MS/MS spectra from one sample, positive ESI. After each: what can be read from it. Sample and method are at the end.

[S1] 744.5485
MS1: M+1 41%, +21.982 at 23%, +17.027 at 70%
	184.072 | 100 "C5H15NO4P+"
	125.000 | 13 "C2H6O4P+"
	107.084 | 4
	104.105 | 3
Best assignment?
Ion formula C41H79NO8P+; adduct and structure open. Likely class: Glycerophospholipids. It comes off at 10.8 min. CE 57.1.

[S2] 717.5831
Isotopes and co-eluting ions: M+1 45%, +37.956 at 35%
	184.072 | 100 "C5H15NO4P+"
	124.999 | 32 "C2H6O4P+"
	109.100 | 4
	166.064 | 4
	110.103 | 3
What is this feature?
Likely formula C40H81N2O6P ([M+H]+, ion C40H82N2O6P+). It comes off at 10.9 min. CE 55.

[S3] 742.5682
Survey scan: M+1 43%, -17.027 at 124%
	184.073 | 100 "C5H15NO4P+"
	125.000 | 12
	181.022 | 5
	166.063 | 4 "C5H13NO3P+"
	146.984 | 4
	104.107 | 4
	183.929 | 3
	166.035 | 3
What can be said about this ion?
Likely formula C42H80NO7P ([M+H]+, ion C42H81NO7P+). It comes off at 11.0 min. CE 57.

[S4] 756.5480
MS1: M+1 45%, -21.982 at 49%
	184.072 | 100 "C5H15NO4P+"
	124.998 | 29 "C2H6O4P+"
	134.102 | 4
	146.985 | 3
	166.060 | 3
What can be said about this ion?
Likely formula C42H78NO8P ([M+H]+, ion C42H79NO8P+). It comes off at 11.0 min. CE 58.

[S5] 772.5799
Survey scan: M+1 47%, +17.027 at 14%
	184.072 | 100 "C5H15NO4P+"
	124.999 | 20 "C2H6O4P+"
	185.075 | 13
	104.106 | 4
Best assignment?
Ion formula C43H83NO8P+; adduct and structure open. It comes off at 11.0 min. CE 59.

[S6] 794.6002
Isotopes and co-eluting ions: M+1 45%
	184.072 | 100 "C5H15NO4P+"
	124.999 | 26 "C2H6O4P+"
	166.061 | 11 "C9H10O3+•"
	146.980 | 4
	104.107 | 3
	185.074 | 3
What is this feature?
Likely formula C46H84NO7P ([M+H]+, ion C46H85NO7P+). It comes off at 11.3 min. CE 61.1.

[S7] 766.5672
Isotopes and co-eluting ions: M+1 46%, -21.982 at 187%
	184.072 | 100 "C5H15NO4P+"
	124.998 | 21 "C2H6O4P+"
	185.075 | 17
	186.077 | 4
What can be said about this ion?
Ion formula C44H81NO7P+; adduct and structure open. It comes off at 11.5 min. CE 59.

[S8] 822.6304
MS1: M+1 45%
	184.072 | 100 "C5H15NO4P+"
	124.999 | 25 "C2H6O4P+"
	104.106 | 5 "C5H14NO+"
Annotation?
Likely formula C48H88NO7P ([M+H]+, ion C48H89NO7P+). It comes off at 11.6 min. CE 63.

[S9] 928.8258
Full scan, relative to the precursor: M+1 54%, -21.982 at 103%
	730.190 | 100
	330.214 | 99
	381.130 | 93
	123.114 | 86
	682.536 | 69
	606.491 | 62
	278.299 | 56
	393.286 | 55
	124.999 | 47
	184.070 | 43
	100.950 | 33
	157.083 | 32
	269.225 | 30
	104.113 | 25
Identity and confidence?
Not annotated. It comes off at 12.4 min. CE 72.

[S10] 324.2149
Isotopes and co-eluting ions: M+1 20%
	149.022 | 100 "C8H5O3+"
	291.135 | 13
	147.111 | 12
	150.062 | 12
	101.059 | 11 "C5H9O2+"
	223.092 | 10
	113.057 | 10
	226.099 | 10
	150.027 | 9
	151.147 | 8 "C11H19+"
	114.059 | 7
	135.080 | 7 "C9H11O+"
	215.997 | 7
	191.115 | 7
Identity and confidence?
Ion formula C18H30NO4+; adduct and structure open. It comes off at 12.6 min. CE 23.

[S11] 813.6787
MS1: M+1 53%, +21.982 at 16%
	184.072 | 100 "C5H15NO4P+"
	124.999 | 21 "C2H6O4P+"
	185.075 | 7
	146.981 | 3
Identity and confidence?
Lipid SM 42:2;O2 (C47H93N2O6P, [M+H]+); chains and positions are not fixed. It comes off at 13.2 min. CE 63.

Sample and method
Species: Homo sapiens
Instrument: Agilent 6550 QTOF
Sample: method: RPLC positive mode; material: follicular fluid; fertility status: Control; sample source: Follicular fluid
Study: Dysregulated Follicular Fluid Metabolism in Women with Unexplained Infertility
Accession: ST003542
